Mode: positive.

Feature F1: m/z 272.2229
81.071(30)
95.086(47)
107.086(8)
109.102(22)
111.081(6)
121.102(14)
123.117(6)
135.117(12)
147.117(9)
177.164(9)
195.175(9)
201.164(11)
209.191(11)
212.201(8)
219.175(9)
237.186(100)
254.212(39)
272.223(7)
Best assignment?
The ion is C15H30NO3+. tR 310 s.
Peak formulas, by exact mass: m/z 81.071 C6H9+; m/z 95.086 C7H11+; m/z 107.086 C8H11+; m/z 109.102 C8H13+; m/z 111.081 C7H11O+; m/z 121.102 C9H13+; m/z 123.117 C9H15+; m/z 135.117 C10H15+; m/z 147.117 C11H15+; m/z 177.164 C13H21+ (C2H9NO3 lost); m/z 195.175 C13H23O+ (C2H7NO2 lost); m/z 201.164 C15H21+ (H9NO3 lost); m/z 209.191 C14H25O+ (CH5NO2 lost); m/z 212.201 C13H26NO+ (C2H4O2 lost); m/z 219.175 C15H23O+ (2 H2O + NH3 lost); m/z 237.186 C15H25O2+ (H2O + NH3 lost); m/z 254.212 C15H28NO2+ (H2O lost); m/z 272.223 precursor

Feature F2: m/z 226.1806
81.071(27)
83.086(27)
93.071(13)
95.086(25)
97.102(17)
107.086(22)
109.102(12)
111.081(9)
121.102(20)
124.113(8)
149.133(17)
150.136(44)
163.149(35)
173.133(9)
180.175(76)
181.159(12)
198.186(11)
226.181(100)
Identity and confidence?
The ion is C13H24NO2+. tR 311 s.
Chance of each structure: 13-amino-13-oxotridecanoic acid, NC(=O)CCCCCCCCCCCC(=O)O as [M+H-H2O]+ (in silico) 0.09; azacyclotetradecane-2,14-dione, O=C1CCCCCCCCCCCC(=O)N1 as [M+H]+ 0.03; 12-(methylamino)-12-oxododecanoic acid, CNC(=O)CCCCCCCCCCC(=O)O as [M+H-H2O]+ 0.03; none of these 0.85
Peak formulas, by exact mass: m/z 81.071 C6H9+; m/z 83.086 C6H11+; m/z 93.071 C7H9+; m/z 95.086 C7H11+; m/z 97.102 C7H13+; m/z 107.086 C8H11+; m/z 109.102 C8H13+; m/z 111.081 C7H11O+; m/z 121.102 C9H13+; m/z 124.113 C8H14N+; m/z 149.133 C11H17+ (C2H7NO2 lost); m/z 163.149 C12H19+ (CH5NO2 lost); m/z 173.133 C13H17+ (2 H2O + NH3 lost); m/z 180.175 C12H22N+ (CH2O2 lost); m/z 181.159 C12H21O+ (CH3NO lost); m/z 198.186 C12H24NO+ (CO lost); m/z 226.181 precursor

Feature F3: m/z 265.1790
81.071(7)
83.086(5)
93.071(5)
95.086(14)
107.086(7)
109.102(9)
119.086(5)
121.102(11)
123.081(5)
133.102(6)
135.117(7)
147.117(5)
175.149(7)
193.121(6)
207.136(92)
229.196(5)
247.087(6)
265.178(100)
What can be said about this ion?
The ion is C14H26NaO3+. tR 311 s.
Peak formulas, by exact mass: m/z 81.071 C6H9+; m/z 83.086 C6H11+; m/z 93.071 C7H9+; m/z 95.086 C7H11+; m/z 107.086 C8H11+; m/z 109.102 C8H13+; m/z 119.086 C9H11+; m/z 121.102 C9H13+; m/z 123.081 C8H11O+; m/z 133.102 C10H13+; m/z 135.117 C10H15+; m/z 147.117 C11H15+; m/z 175.149 C13H19+ (CH7NaO3 lost); m/z 193.121 C10H18NaO2+ (C4H8O lost); m/z 207.136 C11H20NaO2+ (C3H6O lost); m/z 265.178 precursor

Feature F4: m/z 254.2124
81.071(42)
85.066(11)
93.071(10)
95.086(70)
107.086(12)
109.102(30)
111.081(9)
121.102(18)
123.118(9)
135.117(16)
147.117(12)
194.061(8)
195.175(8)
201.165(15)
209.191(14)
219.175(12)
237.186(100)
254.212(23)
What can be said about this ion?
The ion is C15H28NO2+. Possibly an in-source product of F1. tR 312 s.
Peak formulas, by exact mass: m/z 81.071 C6H9+; m/z 85.066 C5H9O+; m/z 93.071 C7H9+; m/z 95.086 C7H11+; m/z 107.086 C8H11+; m/z 109.102 C8H13+; m/z 111.081 C7H11O+; m/z 121.102 C9H13+; m/z 123.118 C9H15+; m/z 135.117 C10H15+; m/z 195.175 C13H23O+ (C2H5NO lost); m/z 201.165 C15H21+ (2 H2O + NH3 lost); m/z 209.191 C14H25O+ (CH3NO lost); m/z 219.175 C15H23O+ (H2O + NH3 lost); m/z 237.186 C15H25O2+ (NH3 lost); m/z 254.212 precursor

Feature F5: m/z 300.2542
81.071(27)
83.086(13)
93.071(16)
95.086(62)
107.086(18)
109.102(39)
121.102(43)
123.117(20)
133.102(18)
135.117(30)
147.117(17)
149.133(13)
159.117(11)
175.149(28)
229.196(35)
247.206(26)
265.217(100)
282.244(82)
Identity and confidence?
The ion is C17H34NO3+. tR 312 s.
Peak formulas, by exact mass: m/z 81.071 C6H9+; m/z 83.086 C6H11+; m/z 93.071 C7H9+; m/z 95.086 C7H11+; m/z 107.086 C8H11+; m/z 109.102 C8H13+; m/z 121.102 C9H13+; m/z 123.117 C9H15+; m/z 133.102 C10H13+; m/z 135.117 C10H15+; m/z 147.117 C11H15+; m/z 149.133 C11H17+; m/z 159.117 C12H15+; m/z 229.196 C17H25+ (H9NO3 lost); m/z 247.206 C17H27O+ (2 H2O + NH3 lost); m/z 265.217 C17H29O2+ (H2O + NH3 lost); m/z 282.244 C17H32NO2+ (H2O lost)

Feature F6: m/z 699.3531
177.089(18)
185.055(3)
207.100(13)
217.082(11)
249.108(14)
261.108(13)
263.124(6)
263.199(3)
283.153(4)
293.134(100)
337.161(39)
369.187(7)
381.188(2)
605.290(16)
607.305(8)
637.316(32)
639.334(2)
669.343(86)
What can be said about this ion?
Unassigned. tR 313 s.

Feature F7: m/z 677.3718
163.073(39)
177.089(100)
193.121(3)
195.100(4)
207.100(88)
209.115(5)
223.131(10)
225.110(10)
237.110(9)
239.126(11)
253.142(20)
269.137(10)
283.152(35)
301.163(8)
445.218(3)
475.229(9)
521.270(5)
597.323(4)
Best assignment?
Unassigned. tR 313 s.

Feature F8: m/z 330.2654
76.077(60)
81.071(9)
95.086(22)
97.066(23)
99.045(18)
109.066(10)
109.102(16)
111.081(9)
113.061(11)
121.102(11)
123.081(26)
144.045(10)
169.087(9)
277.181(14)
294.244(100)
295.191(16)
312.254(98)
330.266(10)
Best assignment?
Ion C18H36NO4+, likely [M+H]+ of C18H35NO4; structure open. tR 314 s.
Peak formulas, by exact mass: m/z 76.077 C3H10NO+; m/z 81.071 C6H9+; m/z 95.086 C7H11+; m/z 97.066 C6H9O+; m/z 99.045 C5H7O2+; m/z 109.066 C7H9O+; m/z 109.102 C8H13+; m/z 111.081 C7H11O+; m/z 113.061 C6H9O2+; m/z 121.102 C9H13+; m/z 123.081 C8H11O+; m/z 169.087 C9H13O3+; m/z 294.244 C18H32NO2+ (2 H2O lost); m/z 312.254 C18H34NO3+ (H2O lost); m/z 330.266 precursor

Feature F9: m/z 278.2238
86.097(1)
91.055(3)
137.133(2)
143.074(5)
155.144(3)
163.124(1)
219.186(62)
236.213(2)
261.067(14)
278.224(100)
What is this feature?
Best ion formula, uncertain: C16H28N3O+. tR 314 s.
Peak formulas, by exact mass: m/z 91.055 C7H7+; m/z 155.144 C10H19O+; m/z 219.186 C14H23N2+ (C2H5NO lost); m/z 278.224 precursor

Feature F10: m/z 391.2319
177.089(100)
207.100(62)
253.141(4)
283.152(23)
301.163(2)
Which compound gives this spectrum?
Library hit: Hexa(methoxymethyl)melamine; C15H30N6O6; [M+H]+; O(C)CN(COC)c1nc(N(COC)COC)nc(N(COC)COC)n1. tR 314 s.
Peak formulas, by exact mass: m/z 177.089 C7H9N6+; m/z 207.100 C8H11N6O+; m/z 253.141 C9H21N2O6+; m/z 301.163 C11H21N6O4+ (C4H10O2 lost)

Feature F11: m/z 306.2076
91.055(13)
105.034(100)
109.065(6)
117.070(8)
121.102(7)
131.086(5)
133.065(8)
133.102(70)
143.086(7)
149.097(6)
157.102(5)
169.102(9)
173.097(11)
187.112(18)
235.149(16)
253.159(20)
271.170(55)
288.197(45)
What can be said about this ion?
The ion is C18H28NO3+. tR 317 s.
Peak formulas, by exact mass: m/z 91.055 C7H7+; m/z 105.034 C7H5O+; m/z 109.065 C7H9O+; m/z 117.070 C9H9+; m/z 121.102 C9H13+; m/z 131.086 C10H11+; m/z 133.065 C9H9O+; m/z 133.102 C10H13+; m/z 143.086 C11H11+; m/z 149.097 C10H13O+; m/z 157.102 C12H13+; m/z 173.097 C12H13O+; m/z 187.112 C13H15O+; m/z 235.149 C18H19+ (H9NO3 lost); m/z 253.159 C18H21O+ (2 H2O + NH3 lost); m/z 271.170 C18H23O2+ (H2O + NH3 lost); m/z 288.197 C18H26NO2+ (H2O lost)

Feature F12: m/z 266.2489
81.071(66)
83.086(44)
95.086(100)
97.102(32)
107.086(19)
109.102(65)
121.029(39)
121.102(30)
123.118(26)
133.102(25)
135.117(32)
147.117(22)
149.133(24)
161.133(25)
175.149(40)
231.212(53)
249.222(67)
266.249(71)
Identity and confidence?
The ion is C17H32NO+. tR 317 s.
Peak formulas, by exact mass: m/z 81.071 C6H9+; m/z 83.086 C6H11+; m/z 95.086 C7H11+; m/z 97.102 C7H13+; m/z 107.086 C8H11+; m/z 109.102 C8H13+; m/z 121.102 C9H13+; m/z 123.118 C9H15+; m/z 133.102 C10H13+; m/z 135.117 C10H15+; m/z 149.133 C11H17+; m/z 231.212 C17H27+ (H2O + NH3 lost); m/z 249.222 C17H29O+ (NH3 lost); m/z 266.249 precursor

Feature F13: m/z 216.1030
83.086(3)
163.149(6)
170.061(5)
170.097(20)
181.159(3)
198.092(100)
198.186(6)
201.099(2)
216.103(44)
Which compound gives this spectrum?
Ion C13H14NO2+, likely [M+H]+ of C13H13NO2; structure open. tR 317 s.
Peak formulas, by exact mass: m/z 170.061 C11H8NO+ (C2H6O lost); m/z 170.097 C12H12N+ (CH2O2 lost); m/z 198.092 C13H12NO+ (H2O lost); m/z 216.103 precursor

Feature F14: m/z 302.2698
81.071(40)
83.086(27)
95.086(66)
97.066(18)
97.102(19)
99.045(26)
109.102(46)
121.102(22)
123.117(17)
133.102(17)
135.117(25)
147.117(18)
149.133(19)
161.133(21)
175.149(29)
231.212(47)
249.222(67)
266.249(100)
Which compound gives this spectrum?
The ion is C17H36NO3+. tR 317 s.
Peak formulas, by exact mass: m/z 81.071 C6H9+; m/z 83.086 C6H11+; m/z 95.086 C7H11+; m/z 97.066 C6H9O+; m/z 97.102 C7H13+; m/z 99.045 C5H7O2+; m/z 109.102 C8H13+; m/z 121.102 C9H13+; m/z 123.117 C9H15+; m/z 133.102 C10H13+; m/z 135.117 C10H15+; m/z 147.117 C11H15+; m/z 149.133 C11H17+; m/z 161.133 C12H17+; m/z 231.212 C17H27+ (H9NO3 lost); m/z 249.222 C17H29O+ (2 H2O + NH3 lost); m/z 266.249 C17H32NO+ (2 H2O lost)

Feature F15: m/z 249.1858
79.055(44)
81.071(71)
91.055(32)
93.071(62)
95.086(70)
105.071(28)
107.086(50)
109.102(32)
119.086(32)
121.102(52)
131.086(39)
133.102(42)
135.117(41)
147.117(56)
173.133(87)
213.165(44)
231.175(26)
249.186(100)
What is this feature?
The ion is C16H25O2+. tR 317 s.
Peak formulas, by exact mass: m/z 79.055 C6H7+; m/z 81.071 C6H9+; m/z 91.055 C7H7+; m/z 93.071 C7H9+; m/z 95.086 C7H11+; m/z 105.071 C8H9+; m/z 107.086 C8H11+; m/z 109.102 C8H13+; m/z 119.086 C9H11+; m/z 121.102 C9H13+; m/z 131.086 C10H11+; m/z 133.102 C10H13+; m/z 135.117 C10H15+; m/z 147.117 C11H15+; m/z 173.133 C13H17+ (C3H8O2 lost); m/z 213.165 C16H21+ (2 H2O lost); m/z 231.175 C16H23O+ (H2O lost); m/z 249.186 precursor

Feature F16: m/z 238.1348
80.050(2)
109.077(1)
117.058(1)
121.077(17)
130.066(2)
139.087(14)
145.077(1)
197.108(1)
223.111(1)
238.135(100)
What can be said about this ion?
Ion C15H16N3+, likely [M+H]+ of C15H15N3; structure open. Likely class: Indoles and derivatives. tR 318 s.
Chance of each structure for C15H15N3 [M+H]+: Cc1cnc(Cc2c[nH]c3ccccc23)c(C)n1 (in silico) 0.08; Cc1cnc(C)c(Cc2c[nH]c3ccccc23)n1 (in silico) 0.07; none of these 0.85
Peak formulas, by exact mass: m/z 80.050 C5H6N+; m/z 109.077 C6H9N2+; m/z 121.077 C7H9N2+; m/z 130.066 C9H8N+; m/z 238.135 precursor

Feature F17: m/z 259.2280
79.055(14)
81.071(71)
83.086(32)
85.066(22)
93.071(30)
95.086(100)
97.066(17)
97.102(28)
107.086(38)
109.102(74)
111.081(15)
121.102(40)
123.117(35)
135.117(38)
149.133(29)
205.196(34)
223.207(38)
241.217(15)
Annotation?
The ion is C15H31O3+. tR 320 s.
Peak formulas, by exact mass: m/z 79.055 C6H7+; m/z 81.071 C6H9+; m/z 83.086 C6H11+; m/z 85.066 C5H9O+; m/z 93.071 C7H9+; m/z 95.086 C7H11+; m/z 97.066 C6H9O+; m/z 97.102 C7H13+; m/z 107.086 C8H11+; m/z 109.102 C8H13+; m/z 111.081 C7H11O+; m/z 121.102 C9H13+; m/z 123.117 C9H15+; m/z 135.117 C10H15+; m/z 205.196 C15H25+ (3 H2O lost); m/z 223.207 C15H27O+ (2 H2O lost); m/z 241.217 C15H29O2+ (H2O lost)

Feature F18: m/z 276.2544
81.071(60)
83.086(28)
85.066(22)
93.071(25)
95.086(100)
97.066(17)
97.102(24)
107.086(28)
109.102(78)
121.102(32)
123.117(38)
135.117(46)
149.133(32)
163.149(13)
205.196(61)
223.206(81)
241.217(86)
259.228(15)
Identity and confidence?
Best ion formula, uncertain: C15H34NO3+. tR 320 s.
Peak formulas, by exact mass: m/z 81.071 C6H9+; m/z 83.086 C6H11+; m/z 85.066 C5H9O+; m/z 93.071 C7H9+; m/z 95.086 C7H11+; m/z 97.066 C6H9O+; m/z 97.102 C7H13+; m/z 107.086 C8H11+; m/z 109.102 C8H13+; m/z 121.102 C9H13+; m/z 123.117 C9H15+; m/z 135.117 C10H15+; m/z 149.133 C11H17+; m/z 163.149 C12H19+; m/z 205.196 C15H25+ (H9NO3 lost); m/z 223.206 C15H27O+ (2 H2O + NH3 lost); m/z 241.217 C15H29O2+ (H2O + NH3 lost); m/z 259.228 C15H31O3+ (NH3 lost)

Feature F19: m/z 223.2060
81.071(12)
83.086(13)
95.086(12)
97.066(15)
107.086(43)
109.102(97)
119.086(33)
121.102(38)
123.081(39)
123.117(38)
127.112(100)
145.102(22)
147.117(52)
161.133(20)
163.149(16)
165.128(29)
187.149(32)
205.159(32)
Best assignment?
The ion is C15H27O+. Possibly an in-source product of F17. tR 321 s.
Peak formulas, by exact mass: m/z 81.071 C6H9+; m/z 83.086 C6H11+; m/z 95.086 C7H11+; m/z 97.066 C6H9O+; m/z 107.086 C8H11+; m/z 109.102 C8H13+; m/z 119.086 C9H11+; m/z 121.102 C9H13+; m/z 123.081 C8H11O+; m/z 123.117 C9H15+; m/z 127.112 C8H15O+ (C7H12 lost); m/z 161.133 C12H17+ (C3H10O lost); m/z 163.149 C12H19+ (C3H8O lost); m/z 165.128 C11H17O+ (C4H10 lost)

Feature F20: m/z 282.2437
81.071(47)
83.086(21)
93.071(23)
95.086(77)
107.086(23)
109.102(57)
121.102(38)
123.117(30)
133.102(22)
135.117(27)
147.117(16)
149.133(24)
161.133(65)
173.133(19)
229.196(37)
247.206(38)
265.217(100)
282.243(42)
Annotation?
The ion is C17H32NO2+. tR 321 s.
Peak formulas, by exact mass: m/z 81.071 C6H9+; m/z 83.086 C6H11+; m/z 93.071 C7H9+; m/z 95.086 C7H11+; m/z 107.086 C8H11+; m/z 109.102 C8H13+; m/z 121.102 C9H13+; m/z 123.117 C9H15+; m/z 133.102 C10H13+; m/z 135.117 C10H15+; m/z 147.117 C11H15+; m/z 149.133 C11H17+; m/z 229.196 C17H25+ (2 H2O + NH3 lost); m/z 247.206 C17H27O+ (H2O + NH3 lost); m/z 265.217 C17H29O2+ (NH3 lost); m/z 282.243 precursor

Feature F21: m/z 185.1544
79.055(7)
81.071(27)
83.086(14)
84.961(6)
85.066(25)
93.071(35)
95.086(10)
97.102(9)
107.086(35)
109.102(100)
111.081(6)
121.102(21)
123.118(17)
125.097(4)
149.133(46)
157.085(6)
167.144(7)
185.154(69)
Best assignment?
Ion C11H21O2+, likely [M+H]+ of C11H20O2; structure open. tR 322 s.
Peak formulas, by exact mass: m/z 79.055 C6H7+; m/z 81.071 C6H9+; m/z 83.086 C6H11+; m/z 85.066 C5H9O+; m/z 93.071 C7H9+ (C4H12O2 lost); m/z 95.086 C7H11+ (C4H10O2 lost); m/z 97.102 C7H13+ (C4H8O2 lost); m/z 107.086 C8H11+ (C3H10O2 lost); m/z 109.102 C8H13+ (C3H8O2 lost); m/z 111.081 C7H11O+ (C4H10O lost); m/z 121.102 C9H13+ (C2H8O2 lost); m/z 123.118 C9H15+ (C2H6O2 lost); m/z 125.097 C8H13O+ (C3H8O lost); m/z 149.133 C11H17+ (2 H2O lost); m/z 167.144 C11H19O+ (H2O lost); m/z 185.154 precursor

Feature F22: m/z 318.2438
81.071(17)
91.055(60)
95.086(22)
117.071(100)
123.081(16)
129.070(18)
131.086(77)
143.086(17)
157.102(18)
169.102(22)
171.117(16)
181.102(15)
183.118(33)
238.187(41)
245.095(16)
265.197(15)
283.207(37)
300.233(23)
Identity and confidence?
The ion is C20H32NO2+. tR 322 s.
Peak formulas, by exact mass: m/z 81.071 C6H9+; m/z 91.055 C7H7+; m/z 95.086 C7H11+; m/z 117.071 C9H9+; m/z 123.081 C8H11O+; m/z 129.070 C10H9+; m/z 131.086 C10H11+; m/z 143.086 C11H11+; m/z 157.102 C12H13+; m/z 169.102 C13H13+; m/z 171.117 C13H15+; m/z 265.197 C20H25+ (2 H2O + NH3 lost); m/z 283.207 C20H27O+ (H2O + NH3 lost); m/z 300.233 C20H30NO+ (H2O lost)

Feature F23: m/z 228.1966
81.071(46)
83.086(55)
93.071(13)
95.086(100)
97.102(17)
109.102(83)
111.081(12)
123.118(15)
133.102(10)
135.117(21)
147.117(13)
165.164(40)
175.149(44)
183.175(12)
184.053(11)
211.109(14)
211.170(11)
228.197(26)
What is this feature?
The ion is C13H26NO2+. tR 324 s.
Peak formulas, by exact mass: m/z 81.071 C6H9+; m/z 83.086 C6H11+; m/z 93.071 C7H9+; m/z 95.086 C7H11+; m/z 97.102 C7H13+; m/z 109.102 C8H13+; m/z 111.081 C7H11O+; m/z 123.118 C9H15+; m/z 133.102 C10H13+ (C3H13NO2 lost); m/z 135.117 C10H15+ (C3H11NO2 lost); m/z 147.117 C11H15+ (C2H11NO2 lost); m/z 165.164 C12H21+ (CH5NO2 lost); m/z 175.149 C13H19+ (2 H2O + NH3 lost); m/z 183.175 C12H23O+ (CH3NO lost); m/z 211.170 C13H23O2+ (NH3 lost); m/z 228.197 precursor

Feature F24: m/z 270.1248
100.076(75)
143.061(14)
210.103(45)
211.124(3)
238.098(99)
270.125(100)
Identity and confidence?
Ion C15H16N3O2+, likely [M+H]+ of C15H15N3O2; structure open. tR 324 s.
Peak formulas, by exact mass: m/z 100.076 C5H10NO+; m/z 143.061 C9H7N2+; m/z 210.103 C13H12N3+ (C2H4O2 lost); m/z 238.098 C14H12N3O+ (CH4O lost); m/z 270.125 precursor

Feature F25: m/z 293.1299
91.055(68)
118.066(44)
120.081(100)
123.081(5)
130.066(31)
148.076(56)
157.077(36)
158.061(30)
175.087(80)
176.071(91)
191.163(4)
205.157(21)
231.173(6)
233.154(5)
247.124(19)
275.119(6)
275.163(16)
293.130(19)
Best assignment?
Ion C18H17N2O2+, likely [M+H]+ of C18H16N2O2; structure open. tR 325 s.
Peak formulas, by exact mass: m/z 91.055 C7H7+; m/z 118.066 C8H8N+; m/z 120.081 C8H10N+; m/z 123.081 C8H11O+; m/z 130.066 C9H8N+; m/z 148.076 C9H10NO+; m/z 157.077 C10H9N2+; m/z 158.061 C10H8NO+; m/z 175.087 C10H11N2O+; m/z 176.071 C10H10NO2+; m/z 247.124 C17H15N2+ (CH2O2 lost); m/z 275.119 C18H15N2O+ (H2O lost); m/z 293.130 precursor

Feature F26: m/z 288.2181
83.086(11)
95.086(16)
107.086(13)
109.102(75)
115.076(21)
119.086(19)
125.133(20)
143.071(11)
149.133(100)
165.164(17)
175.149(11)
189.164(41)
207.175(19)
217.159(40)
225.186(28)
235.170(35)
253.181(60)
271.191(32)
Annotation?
Ion C15H30NO4+, likely [M+NH4]+ of C15H26O4; structure open. tR 325 s.
Peak formulas, by exact mass: m/z 83.086 C6H11+; m/z 95.086 C7H11+; m/z 107.086 C8H11+; m/z 109.102 C8H13+; m/z 115.076 C6H11O2+; m/z 119.086 C9H11+; m/z 125.133 C9H17+; m/z 143.071 C7H11O3+; m/z 149.133 C11H17+; m/z 165.164 C12H21+; m/z 175.149 C13H19+; m/z 189.164 C14H21+ (CH9NO4 lost); m/z 207.175 C14H23O+ (CH7NO3 lost); m/z 217.159 C15H21O+ (H9NO3 lost); m/z 225.186 C14H25O2+ (CH5NO2 lost); m/z 235.170 C15H23O2+ (2 H2O + NH3 lost); m/z 253.181 C15H25O3+ (H2O + NH3 lost); m/z 271.191 C15H27O4+ (NH3 lost)

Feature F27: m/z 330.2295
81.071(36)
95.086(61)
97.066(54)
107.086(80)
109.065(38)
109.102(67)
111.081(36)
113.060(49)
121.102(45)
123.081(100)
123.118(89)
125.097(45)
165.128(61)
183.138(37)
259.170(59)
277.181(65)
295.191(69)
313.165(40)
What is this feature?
Ion C17H32NO5+, likely [M+NH4]+ of C17H28O5; structure open. tR 326 s.
Peak formulas, by exact mass: m/z 81.071 C6H9+; m/z 95.086 C7H11+; m/z 97.066 C6H9O+; m/z 107.086 C8H11+; m/z 109.065 C7H9O+; m/z 109.102 C8H13+; m/z 111.081 C7H11O+; m/z 113.060 C6H9O2+; m/z 121.102 C9H13+; m/z 123.081 C8H11O+; m/z 123.118 C9H15+; m/z 125.097 C8H13O+; m/z 165.128 C11H17O+; m/z 183.138 C11H19O2+; m/z 259.170 C17H23O2+ (H9NO3 lost); m/z 277.181 C17H25O3+ (2 H2O + NH3 lost); m/z 295.191 C17H27O4+ (H2O + NH3 lost)

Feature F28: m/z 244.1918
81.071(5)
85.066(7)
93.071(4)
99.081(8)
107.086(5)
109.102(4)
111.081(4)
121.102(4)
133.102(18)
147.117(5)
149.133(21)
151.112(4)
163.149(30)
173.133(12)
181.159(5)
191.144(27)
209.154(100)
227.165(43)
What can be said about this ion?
The ion is C13H26NO3+. tR 326 s.
Peak formulas, by exact mass: m/z 81.071 C6H9+; m/z 85.066 C5H9O+; m/z 93.071 C7H9+; m/z 99.081 C6H11O+; m/z 107.086 C8H11+; m/z 109.102 C8H13+; m/z 111.081 C7H11O+; m/z 121.102 C9H13+; m/z 133.102 C10H13+; m/z 147.117 C11H15+ (C2H11NO3 lost); m/z 149.133 C11H17+ (C2H9NO3 lost); m/z 151.112 C10H15O+ (C3H11NO2 lost); m/z 163.149 C12H19+ (CH7NO3 lost); m/z 173.133 C13H17+ (H9NO3 lost); m/z 181.159 C12H21O+ (CH5NO2 lost); m/z 191.144 C13H19O+ (2 H2O + NH3 lost); m/z 209.154 C13H21O2+ (H2O + NH3 lost); m/z 227.165 C13H23O3+ (NH3 lost)

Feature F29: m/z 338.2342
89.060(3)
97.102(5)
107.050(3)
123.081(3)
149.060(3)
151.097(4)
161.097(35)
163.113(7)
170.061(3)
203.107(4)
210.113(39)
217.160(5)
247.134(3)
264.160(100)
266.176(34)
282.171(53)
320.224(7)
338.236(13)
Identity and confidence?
Ion C19H32NO4+, likely [M+H]+ of C19H31NO4; structure open. tR 326 s.
Peak formulas, by exact mass: m/z 97.102 C7H13+; m/z 161.097 C11H13O+; m/z 163.113 C11H15O+; m/z 210.113 C11H16NO3+; m/z 217.160 C15H21O+; m/z 264.160 C15H22NO3+ (C4H10O lost); m/z 266.176 C15H24NO3+ (C4H8O lost); m/z 282.171 C15H24NO4+ (C4H8 lost); m/z 320.224 C19H30NO3+ (H2O lost); m/z 338.236 precursor

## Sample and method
Organisms in the study include: Epicoccum, Bacillus
Mass spectrometer: Q Exactive
Preparation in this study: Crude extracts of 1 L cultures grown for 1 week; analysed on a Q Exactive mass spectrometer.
Time: 1 week
Material: crude extract of culture
Project: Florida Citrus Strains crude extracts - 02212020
Tags: citrus
MassIVE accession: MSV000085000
